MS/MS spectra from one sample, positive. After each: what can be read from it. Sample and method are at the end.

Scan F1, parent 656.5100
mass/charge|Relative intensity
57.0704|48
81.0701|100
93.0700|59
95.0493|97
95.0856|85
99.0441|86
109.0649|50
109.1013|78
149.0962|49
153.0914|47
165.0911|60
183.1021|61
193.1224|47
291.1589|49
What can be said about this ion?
Ion C37H70NO8+, likely [M+NH4]+ of C37H66O8; structure open. Class: Fatty Acyls. (p = 0.95). Observed at 6.2 min.
Peak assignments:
57.0704 C4H9+
81.0701 C6H9+
93.0700 C7H9+
95.0493 C6H7O+
95.0856 C7H11+
99.0441 C5H7O2+
109.0649 C7H9O+
109.1013 C8H13+
149.0962 C10H13O+
153.0914 C9H13O2+
165.0911 C10H13O2+
183.1021 C10H15O3+
193.1224 C12H17O2+
291.1589 C17H23O4+

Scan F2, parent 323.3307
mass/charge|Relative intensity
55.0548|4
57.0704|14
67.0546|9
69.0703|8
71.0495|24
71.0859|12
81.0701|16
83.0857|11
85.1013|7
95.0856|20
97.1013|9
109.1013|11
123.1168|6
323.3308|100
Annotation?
The ion is C22H43O+. (p = 0.99). Observed at 6.2 min.
Peak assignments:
55.0548 C4H7+
57.0704 C4H9+
67.0546 C5H7+
69.0703 C5H9+
71.0495 C4H7O+
71.0859 C5H11+
81.0701 C6H9+
83.0857 C6H11+
85.1013 C6H13+
95.0856 C7H11+
97.1013 C7H13+
109.1013 C8H13+
123.1168 C9H15+
323.3308 C22H43O+ (precursor)

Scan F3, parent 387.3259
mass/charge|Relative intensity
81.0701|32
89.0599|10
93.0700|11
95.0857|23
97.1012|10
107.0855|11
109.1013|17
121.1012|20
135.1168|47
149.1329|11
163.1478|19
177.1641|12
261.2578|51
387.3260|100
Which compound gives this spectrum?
Tentative composition C26H43O2+. (p = 0.62). Observed at 6.1 min.
Peak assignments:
81.0701 C6H9+
93.0700 C7H9+
95.0857 C7H11+
97.1012 C7H13+
107.0855 C8H11+
109.1013 C8H13+
135.1168 C10H15+
149.1329 C11H17+
163.1478 C12H19+
177.1641 C13H21+
261.2578 C19H33+
387.3260 C26H43O2+ (precursor)

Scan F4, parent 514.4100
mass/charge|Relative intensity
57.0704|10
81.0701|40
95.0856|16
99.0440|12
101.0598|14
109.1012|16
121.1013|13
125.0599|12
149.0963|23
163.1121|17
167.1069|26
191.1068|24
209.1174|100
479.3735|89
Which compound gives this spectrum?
Ion C29H56NO6+, likely [M+NH4]+ of C29H52O6; structure open. (p = 0.99). Observed at 6.0 min.
Peak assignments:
57.0704 C4H9+
81.0701 C6H9+
95.0856 C7H11+
99.0440 C5H7O2+
101.0598 C5H9O2+
109.1012 C8H13+
125.0599 C7H9O2+
149.0963 C10H13O+
163.1121 C11H15O+
167.1069 C10H15O2+
191.1068 C12H15O2+
209.1174 C12H17O3+
479.3735 C29H51O5+ (loss of H2O + NH3)

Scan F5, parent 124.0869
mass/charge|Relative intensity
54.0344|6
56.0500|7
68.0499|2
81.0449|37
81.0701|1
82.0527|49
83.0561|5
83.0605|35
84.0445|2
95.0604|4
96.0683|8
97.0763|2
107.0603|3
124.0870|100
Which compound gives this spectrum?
The ion is C6H10N3+. (p = 1.00). Observed at 6.2 min.
Peak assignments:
54.0344 C3H4N+ (loss of C3H6N2)
56.0500 C3H6N+ (loss of C3H4N2)
68.0499 C4H6N+ (loss of C2H4N2)
81.0449 C4H5N2+ (loss of C2H5N)
83.0605 C4H7N2+ (loss of C2H3N)
95.0604 C5H7N2+ (loss of CH3N)
107.0603 C6H7N2+ (loss of NH3)
124.0870 C6H10N3+ (precursor)

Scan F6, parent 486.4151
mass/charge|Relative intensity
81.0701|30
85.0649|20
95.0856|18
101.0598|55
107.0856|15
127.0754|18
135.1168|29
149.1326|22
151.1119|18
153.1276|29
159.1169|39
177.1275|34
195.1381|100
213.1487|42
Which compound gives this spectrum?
Ion C28H56NO5+, likely [M+NH4]+ of C28H52O5; structure open. (p = 0.93). Observed at 6.0 min.
Peak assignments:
81.0701 C6H9+
85.0649 C5H9O+
95.0856 C7H11+
101.0598 C5H9O2+
107.0856 C8H11+
127.0754 C7H11O2+
135.1168 C10H15+
149.1326 C11H17+
151.1119 C10H15O+
153.1276 C10H17O+
159.1169 C12H15+
177.1275 C12H17O+
195.1381 C12H19O2+
213.1487 C12H21O3+

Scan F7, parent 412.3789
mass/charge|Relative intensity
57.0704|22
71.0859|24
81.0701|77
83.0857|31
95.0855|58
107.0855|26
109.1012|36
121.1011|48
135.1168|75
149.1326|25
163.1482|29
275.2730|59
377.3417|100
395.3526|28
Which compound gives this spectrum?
Ion C25H50NO3+; neutral C25H49NO3, RDBE 2; structure open. Observed at 5.9 min.
Peak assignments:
57.0704 C4H9+
71.0859 C5H11+
81.0701 C6H9+
83.0857 C6H11+
95.0855 C7H11+
107.0855 C8H11+
109.1012 C8H13+
135.1168 C10H15+
149.1326 C11H17+
163.1482 C12H19+
377.3417 C25H45O2+ (loss of H2O + NH3)
395.3526 C25H47O3+ (loss of NH3)

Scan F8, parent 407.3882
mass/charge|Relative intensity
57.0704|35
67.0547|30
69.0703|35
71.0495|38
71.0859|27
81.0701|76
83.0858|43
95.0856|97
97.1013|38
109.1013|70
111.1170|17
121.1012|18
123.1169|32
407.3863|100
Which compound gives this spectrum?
The ion is C27H51O2+. (p = 0.99). Observed at 6.0 min.
Peak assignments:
57.0704 C4H9+
67.0547 C5H7+
69.0703 C5H9+
71.0495 C4H7O+
71.0859 C5H11+
81.0701 C6H9+
83.0858 C6H11+
95.0856 C7H11+
97.1013 C7H13+
109.1013 C8H13+
111.1170 C8H15+
123.1169 C9H15+
407.3863 C27H51O2+ (precursor)

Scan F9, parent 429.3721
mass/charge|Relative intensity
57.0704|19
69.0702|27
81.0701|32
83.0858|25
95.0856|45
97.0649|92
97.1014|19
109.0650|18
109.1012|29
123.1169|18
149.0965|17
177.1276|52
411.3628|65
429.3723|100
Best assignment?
Ion C29H49O2+, likely [M+H]+ of C29H48O2; structure open. Class: Steroids and steroid derivatives. (p = 0.95). Observed at 6.2 min.
Chance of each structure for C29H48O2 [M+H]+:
6alpha-hydroxystigmast-4-en-3-one, CCC(CCC(C)C1CCC2C3CC(O)C4=CC(=O)CCC4(C)C3CCC12C)C(C)C, p=30%
CCC(CCC(C)C1CCC2C3C(O)C=C4CC(=O)CCC4(C)C3CCC12C)C(C)C (in silico), p=3%
something else, p=67%
Peak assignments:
57.0704 C4H9+
69.0702 C5H9+
81.0701 C6H9+
83.0858 C6H11+
95.0856 C7H11+
97.0649 C6H9O+
97.1014 C7H13+
109.0650 C7H9O+
109.1012 C8H13+
123.1169 C9H15+
149.0965 C10H13O+
177.1276 C12H17O+
411.3628 C29H47O+ (loss of H2O)
429.3723 C29H49O2+ (precursor)

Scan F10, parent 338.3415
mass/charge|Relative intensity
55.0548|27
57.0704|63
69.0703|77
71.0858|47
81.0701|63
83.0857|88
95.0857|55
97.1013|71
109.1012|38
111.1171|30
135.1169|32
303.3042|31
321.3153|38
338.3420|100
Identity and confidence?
The ion is C22H44NO+. Class: Fatty Acyls. (p = 1.00). Observed at 6.2 min.
Peak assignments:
55.0548 C4H7+
57.0704 C4H9+
69.0703 C5H9+
71.0858 C5H11+
81.0701 C6H9+
83.0857 C6H11+
95.0857 C7H11+
97.1013 C7H13+
109.1012 C8H13+
111.1171 C8H15+
135.1169 C10H15+
303.3042 C22H39+ (loss of H2O + NH3)
321.3153 C22H41O+ (loss of NH3)
338.3420 C22H44NO+ (precursor)

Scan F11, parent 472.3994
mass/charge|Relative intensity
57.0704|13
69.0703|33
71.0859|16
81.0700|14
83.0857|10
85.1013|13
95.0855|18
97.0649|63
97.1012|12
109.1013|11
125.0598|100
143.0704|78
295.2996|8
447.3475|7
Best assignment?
Ion C27H54NO5+, likely [M+NH4]+ of C27H50O5; structure open. Class: Fatty Acyls. (p = 0.98). Observed at 6.2 min.
Peak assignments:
57.0704 C4H9+
69.0703 C5H9+
71.0859 C5H11+
81.0700 C6H9+
83.0857 C6H11+
85.1013 C6H13+
95.0855 C7H11+
97.0649 C6H9O+
97.1012 C7H13+
109.1013 C8H13+
125.0598 C7H9O2+
143.0704 C7H11O3+
295.2996 C20H39O+

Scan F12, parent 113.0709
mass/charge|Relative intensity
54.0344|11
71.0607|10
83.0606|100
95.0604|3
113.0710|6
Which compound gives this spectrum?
The ion is C5H9N2O+. (p = 1.00). Observed at 5.9 min.
Chance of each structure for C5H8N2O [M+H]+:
2H-pyrimidin-1-ylmethanol, OCN1C=CC=NC1, p=24%
N#CCCN1COC1 (in silico), p=3%
something else, p=73%
Peak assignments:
54.0344 C3H4N+ (loss of C2H5NO)
71.0607 C3H7N2+ (loss of C2H2O)
83.0606 C4H7N2+ (loss of CH2O)
113.0710 C5H9N2O+ (precursor)

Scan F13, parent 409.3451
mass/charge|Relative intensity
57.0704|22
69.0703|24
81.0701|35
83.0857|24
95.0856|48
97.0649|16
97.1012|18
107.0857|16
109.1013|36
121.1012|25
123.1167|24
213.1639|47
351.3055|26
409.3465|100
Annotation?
The ion is C29H45O+. Class: Steroids and steroid derivatives. (p = 0.99). Observed at 6.1 min.
Peak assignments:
57.0704 C4H9+
69.0703 C5H9+
81.0701 C6H9+
83.0857 C6H11+
95.0856 C7H11+
97.0649 C6H9O+
97.1012 C7H13+
107.0857 C8H11+
109.1013 C8H13+
123.1167 C9H15+
213.1639 C16H21+
351.3055 C26H39+ (loss of C3H6O)
409.3465 C29H45O+ (precursor)

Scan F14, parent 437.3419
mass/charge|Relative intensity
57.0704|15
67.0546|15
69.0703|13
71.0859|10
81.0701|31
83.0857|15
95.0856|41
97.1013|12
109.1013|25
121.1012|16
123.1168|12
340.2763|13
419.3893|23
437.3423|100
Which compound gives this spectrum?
The ion is C30H45O2+. (p = 0.95). Observed at 5.9 min.
Peak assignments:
57.0704 C4H9+
67.0546 C5H7+
69.0703 C5H9+
71.0859 C5H11+
81.0701 C6H9+
83.0857 C6H11+
95.0856 C7H11+
97.1013 C7H13+
109.1013 C8H13+
123.1168 C9H15+
340.2763 C24H36O+•
437.3423 C30H45O2+ (precursor)

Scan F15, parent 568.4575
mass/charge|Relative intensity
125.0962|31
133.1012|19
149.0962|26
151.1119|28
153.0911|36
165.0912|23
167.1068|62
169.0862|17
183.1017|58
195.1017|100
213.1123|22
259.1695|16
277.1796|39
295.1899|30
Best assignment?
Ion C33H62NO6+, likely [M+NH4]+ of C33H58O6; structure open. (p = 0.98). Observed at 6.2 min.
Peak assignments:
149.0962 C10H13O+
151.1119 C10H15O+
153.0911 C9H13O2+
165.0912 C10H13O2+
167.1068 C10H15O2+
169.0862 C9H13O3+
183.1017 C10H15O3+
195.1017 C11H15O3+
213.1123 C11H17O4+
259.1695 C17H23O2+
277.1796 C17H25O3+
295.1899 C17H27O4+

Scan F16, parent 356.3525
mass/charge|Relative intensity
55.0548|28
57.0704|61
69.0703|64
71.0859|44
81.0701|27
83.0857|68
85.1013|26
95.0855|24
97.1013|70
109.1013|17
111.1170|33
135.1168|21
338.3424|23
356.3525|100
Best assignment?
The ion is C22H46NO2+. Class: Fatty Acyls. (p = 1.00). Observed at 6.2 min.
Peak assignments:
55.0548 C4H7+
57.0704 C4H9+
69.0703 C5H9+
71.0859 C5H11+
81.0701 C6H9+
83.0857 C6H11+
85.1013 C6H13+
95.0855 C7H11+
97.1013 C7H13+
109.1013 C8H13+
111.1170 C8H15+
135.1168 C10H15+
338.3424 C22H44NO+ (loss of H2O)
356.3525 C22H46NO2+ (precursor)

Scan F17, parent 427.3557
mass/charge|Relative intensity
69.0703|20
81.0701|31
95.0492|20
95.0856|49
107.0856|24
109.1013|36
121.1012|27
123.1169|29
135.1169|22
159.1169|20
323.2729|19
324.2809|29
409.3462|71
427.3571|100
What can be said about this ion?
The ion is C29H47O2+. (p = 1.00). Observed at 6.0 min.
Peak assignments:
69.0703 C5H9+
81.0701 C6H9+
95.0492 C6H7O+
95.0856 C7H11+
107.0856 C8H11+
109.1013 C8H13+
123.1169 C9H15+
135.1169 C10H15+
159.1169 C12H15+
323.2729 C24H35+
324.2809 C24H36+•
409.3462 C29H45O+ (loss of H2O)
427.3571 C29H47O2+ (precursor)

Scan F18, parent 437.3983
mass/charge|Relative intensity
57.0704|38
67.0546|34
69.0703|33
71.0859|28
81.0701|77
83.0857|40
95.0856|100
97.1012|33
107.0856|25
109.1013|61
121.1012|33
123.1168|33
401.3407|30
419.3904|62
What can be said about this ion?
The ion is C28H53O3+. Class: Fatty Acyls. (p = 0.97). Observed at 5.9 min.
Peak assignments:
57.0704 C4H9+
67.0546 C5H7+
69.0703 C5H9+
71.0859 C5H11+
81.0701 C6H9+
83.0857 C6H11+
95.0856 C7H11+
97.1012 C7H13+
107.0856 C8H11+
109.1013 C8H13+
123.1168 C9H15+
419.3904 C28H51O2+ (loss of H2O)

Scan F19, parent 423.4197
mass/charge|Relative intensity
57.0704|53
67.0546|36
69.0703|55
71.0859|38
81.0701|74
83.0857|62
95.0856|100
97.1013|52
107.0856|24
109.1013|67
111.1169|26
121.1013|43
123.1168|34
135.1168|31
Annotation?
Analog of FA 22:1; mass difference +84.0939, +C6H12. So [M+H]+ of C28H54O2. Probably C6H12 more (longer chain); the site is not known. Observed at 6.1 min.
Peak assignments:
57.0704 C4H9+
67.0546 C5H7+
69.0703 C5H9+
71.0859 C5H11+
81.0701 C6H9+
83.0857 C6H11+
95.0856 C7H11+
97.1013 C7H13+
107.0856 C8H11+
109.1013 C8H13+
111.1169 C8H15+
123.1168 C9H15+
135.1168 C10H15+

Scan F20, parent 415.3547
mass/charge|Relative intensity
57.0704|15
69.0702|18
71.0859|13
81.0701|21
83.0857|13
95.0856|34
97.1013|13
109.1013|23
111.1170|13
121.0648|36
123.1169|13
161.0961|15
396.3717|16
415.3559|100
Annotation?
The ion is C28H47O2+. Class: Steroids and steroid derivatives. (p = 1.00). Observed at 6.0 min.
Peak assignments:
57.0704 C4H9+
69.0702 C5H9+
71.0859 C5H11+
81.0701 C6H9+
83.0857 C6H11+
95.0856 C7H11+
97.1013 C7H13+
109.1013 C8H13+
111.1170 C8H15+
121.0648 C8H9O+
123.1169 C9H15+
161.0961 C11H13O+
415.3559 C28H47O2+ (precursor)

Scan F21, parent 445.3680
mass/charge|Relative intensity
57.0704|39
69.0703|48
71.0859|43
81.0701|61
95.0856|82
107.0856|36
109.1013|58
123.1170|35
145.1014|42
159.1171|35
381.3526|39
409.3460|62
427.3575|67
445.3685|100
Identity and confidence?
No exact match. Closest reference: cholestan-6-oxo-3,5-diol (LMST01010126), CC(C)CCCC(C)C1CCC2C3CC(=O)C4(O)CC(O)CCC4(C)C3CCC12C ([M+H-H2O]+ 401.3414), shifted by +44.0262 (+C2H4O). Ion formula C29H49O3+. Treat the relationship as a lead only. Observed at 6.0 min.
Peak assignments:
57.0704 C4H9+
69.0703 C5H9+
71.0859 C5H11+
81.0701 C6H9+
95.0856 C7H11+
107.0856 C8H11+
109.1013 C8H13+
123.1170 C9H15+
145.1014 C11H13+
159.1171 C12H15+
409.3460 C29H45O+ (loss of 2 H2O)
427.3575 C29H47O2+ (loss of H2O)
445.3685 C29H49O3+ (precursor)

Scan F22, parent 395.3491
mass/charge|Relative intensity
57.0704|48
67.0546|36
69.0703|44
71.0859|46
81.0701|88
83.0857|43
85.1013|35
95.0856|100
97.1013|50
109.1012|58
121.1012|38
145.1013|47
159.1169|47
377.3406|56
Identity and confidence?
The ion is C25H47O3+. Class: Fatty Acyls. (p = 1.00). Observed at 5.9 min.
Peak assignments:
57.0704 C4H9+
67.0546 C5H7+
69.0703 C5H9+
71.0859 C5H11+
81.0701 C6H9+
83.0857 C6H11+
85.1013 C6H13+
95.0856 C7H11+
97.1013 C7H13+
109.1012 C8H13+
145.1013 C11H13+
159.1169 C12H15+
377.3406 C25H45O2+ (loss of H2O)

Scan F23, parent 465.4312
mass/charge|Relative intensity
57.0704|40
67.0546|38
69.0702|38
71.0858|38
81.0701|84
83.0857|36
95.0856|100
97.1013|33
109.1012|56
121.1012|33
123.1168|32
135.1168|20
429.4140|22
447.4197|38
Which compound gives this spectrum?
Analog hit: MG 22:0 | [M+H-H2O]+ | delta +68.0626 | +C5H8. That gives C30H57O3+. The scaffold is a hypothesis. Observed at 6.1 min.
Peak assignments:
57.0704 C4H9+
67.0546 C5H7+
69.0702 C5H9+
71.0858 C5H11+
81.0701 C6H9+
83.0857 C6H11+
95.0856 C7H11+
97.1013 C7H13+
109.1012 C8H13+
123.1168 C9H15+
135.1168 C10H15+

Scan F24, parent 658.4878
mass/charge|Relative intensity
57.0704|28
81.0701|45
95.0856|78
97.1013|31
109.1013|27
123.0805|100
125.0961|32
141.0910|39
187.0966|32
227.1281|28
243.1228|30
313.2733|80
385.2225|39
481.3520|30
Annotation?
Ion C36H68NO9+, likely [M+NH4]+ of C36H64O9; structure open. (p = 0.97). Observed at 5.9 min.
Peak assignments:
57.0704 C4H9+
81.0701 C6H9+
95.0856 C7H11+
97.1013 C7H13+
109.1013 C8H13+
141.0910 C8H13O2+
187.0966 C9H15O4+
227.1281 C12H19O4+
243.1228 C12H19O5+
313.2733 C19H37O3+
385.2225 C20H33O7+
481.3520 C28H49O6+

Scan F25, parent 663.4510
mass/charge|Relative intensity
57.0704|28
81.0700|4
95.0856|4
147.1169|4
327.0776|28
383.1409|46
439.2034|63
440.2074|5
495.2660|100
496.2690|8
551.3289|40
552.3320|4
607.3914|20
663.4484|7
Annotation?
Level 4: C42H64O4P+. Observed at 5.9 min.
Peak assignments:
57.0704 C4H9+
95.0856 C7H11+
327.0776 C18H16O4P+
383.1409 C22H24O4P+
439.2034 C26H32O4P+
495.2660 C30H40O4P+
551.3289 C34H48O4P+
607.3914 C38H56O4P+ (loss of C4H8)
663.4484 C42H64O4P+ (precursor)

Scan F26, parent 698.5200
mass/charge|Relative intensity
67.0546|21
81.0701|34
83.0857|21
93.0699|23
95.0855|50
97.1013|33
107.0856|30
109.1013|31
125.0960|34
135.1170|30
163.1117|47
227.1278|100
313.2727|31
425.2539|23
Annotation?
Ion C39H72NO9+, likely [M+NH4]+ of C39H68O9; structure open. (p = 0.98). Observed at 6.1 min.
Peak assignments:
67.0546 C5H7+
81.0701 C6H9+
83.0857 C6H11+
93.0699 C7H9+
95.0855 C7H11+
97.1013 C7H13+
107.0856 C8H11+
109.1013 C8H13+
135.1170 C10H15+
163.1117 C11H15O+
227.1278 C12H19O4+
313.2727 C19H37O3+
425.2539 C23H37O7+

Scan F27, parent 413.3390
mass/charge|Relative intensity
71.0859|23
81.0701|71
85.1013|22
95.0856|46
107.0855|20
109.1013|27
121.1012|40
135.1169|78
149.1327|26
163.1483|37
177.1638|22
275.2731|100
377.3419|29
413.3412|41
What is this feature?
The ion is C28H45O2+. (p = 0.96). Observed at 5.9 min.
Peak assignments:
71.0859 C5H11+
81.0701 C6H9+
85.1013 C6H13+
95.0856 C7H11+
107.0855 C8H11+
109.1013 C8H13+
135.1169 C10H15+
149.1327 C11H17+
163.1483 C12H19+
177.1638 C13H21+
275.2731 C20H35+
413.3412 C28H45O2+ (precursor)

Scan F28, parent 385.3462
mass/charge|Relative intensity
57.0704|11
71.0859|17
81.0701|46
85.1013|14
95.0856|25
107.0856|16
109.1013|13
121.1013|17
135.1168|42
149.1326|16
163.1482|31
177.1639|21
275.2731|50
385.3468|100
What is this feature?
The ion is C27H45O+. (p = 0.97). Observed at 6.1 min.
Peak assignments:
57.0704 C4H9+
71.0859 C5H11+
81.0701 C6H9+
85.1013 C6H13+
95.0856 C7H11+
107.0856 C8H11+
109.1013 C8H13+
135.1168 C10H15+
149.1326 C11H17+
163.1482 C12H19+
177.1639 C13H21+
275.2731 C20H35+
385.3468 C27H45O+ (precursor)

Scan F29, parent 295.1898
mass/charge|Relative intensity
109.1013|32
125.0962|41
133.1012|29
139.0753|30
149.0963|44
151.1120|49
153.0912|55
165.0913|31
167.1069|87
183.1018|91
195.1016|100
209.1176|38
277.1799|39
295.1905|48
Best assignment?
The ion is C17H27O4+. (p = 0.99). Observed at 6.2 min.
Peak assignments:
109.1013 C8H13+
139.0753 C8H11O2+
149.0963 C10H13O+
151.1120 C10H15O+
153.0912 C9H13O2+
165.0913 C10H13O2+
167.1069 C10H15O2+
183.1018 C10H15O3+
195.1016 C11H15O3+
209.1176 C12H17O3+ (loss of C5H10O)
277.1799 C17H25O3+ (loss of H2O)
295.1905 C17H27O4+ (precursor)

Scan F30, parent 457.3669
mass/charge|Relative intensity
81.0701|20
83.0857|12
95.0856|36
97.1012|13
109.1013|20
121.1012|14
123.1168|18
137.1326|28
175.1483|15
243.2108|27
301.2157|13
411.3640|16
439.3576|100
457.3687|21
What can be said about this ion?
The ion is C30H49O3+. (p = 1.00). Observed at 6.0 min.
Peak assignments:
81.0701 C6H9+
83.0857 C6H11+
95.0856 C7H11+
97.1012 C7H13+
109.1013 C8H13+
123.1168 C9H15+
137.1326 C10H17+
175.1483 C13H19+
243.2108 C18H27+
301.2157 C20H29O2+
411.3640 C29H47O+ (loss of CH2O2)
439.3576 C30H47O2+ (loss of H2O)
457.3687 C30H49O3+ (precursor)

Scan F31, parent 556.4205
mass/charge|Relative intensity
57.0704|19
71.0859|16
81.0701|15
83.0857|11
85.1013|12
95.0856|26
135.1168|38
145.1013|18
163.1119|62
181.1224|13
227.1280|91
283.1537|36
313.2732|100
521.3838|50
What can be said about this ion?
Ion C31H58NO7+, likely [M+NH4]+ of C31H54O7; structure open. Class: Glycerolipids. (p = 0.99). Observed at 5.9 min.
Peak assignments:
57.0704 C4H9+
71.0859 C5H11+
81.0701 C6H9+
83.0857 C6H11+
85.1013 C6H13+
95.0856 C7H11+
135.1168 C10H15+
145.1013 C11H13+
163.1119 C11H15O+
181.1224 C11H17O2+
227.1280 C12H19O4+
283.1537 C15H23O5+
313.2732 C19H37O3+
521.3838 C31H53O6+ (loss of H2O + NH3)

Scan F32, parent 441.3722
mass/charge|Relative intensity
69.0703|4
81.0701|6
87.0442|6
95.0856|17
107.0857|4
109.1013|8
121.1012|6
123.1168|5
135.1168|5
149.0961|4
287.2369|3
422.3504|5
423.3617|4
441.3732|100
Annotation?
Ion C30H49O2+, likely [M+H]+ of C30H48O2; structure open. Class: Prenol lipids. (p = 0.80). Observed at 6.1 min.
Chance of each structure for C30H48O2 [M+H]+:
allobetulone, CC1(C)CCC23CCC4(C)C(CCC5C6(C)CCC(=O)C(C)(C)C6CCC54C)C2C1OC3, p=8%
Canophyllal, CC1C(=O)CCC2C1(C)CCC1C2(C)CCC2(C)C3CC(C)(C)CCC3(C=O)CCC12C, p=6%
something else, p=86%
Peak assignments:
69.0703 C5H9+
81.0701 C6H9+
87.0442 C4H7O2+
95.0856 C7H11+
107.0857 C8H11+
109.1013 C8H13+
123.1168 C9H15+
135.1168 C10H15+
149.0961 C10H13O+
287.2369 C20H31O+
423.3617 C30H47O+ (loss of H2O)
441.3732 C30H49O2+ (precursor)

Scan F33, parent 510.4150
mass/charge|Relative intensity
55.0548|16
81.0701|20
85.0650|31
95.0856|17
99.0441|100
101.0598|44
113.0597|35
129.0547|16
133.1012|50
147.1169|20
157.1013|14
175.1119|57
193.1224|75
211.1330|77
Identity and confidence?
The ion is C30H56NO5+. (p = 0.98). Observed at 6.0 min.
Peak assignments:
55.0548 C4H7+
81.0701 C6H9+
85.0650 C5H9O+
95.0856 C7H11+
99.0441 C5H7O2+
101.0598 C5H9O2+
113.0597 C6H9O2+
129.0547 C6H9O3+
147.1169 C11H15+
157.1013 C12H13+
175.1119 C12H15O+
193.1224 C12H17O2+
211.1330 C12H19O3+

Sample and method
Organism or sample type: Homo sapiens
Instrument: Q Exactive
Run details: material: oral cavity; method: C18 positive ESI, Q Exactive; clinical group: healthy; extract: ethanol-water (9:1)
Title: Amerindians UrbanizationGradient
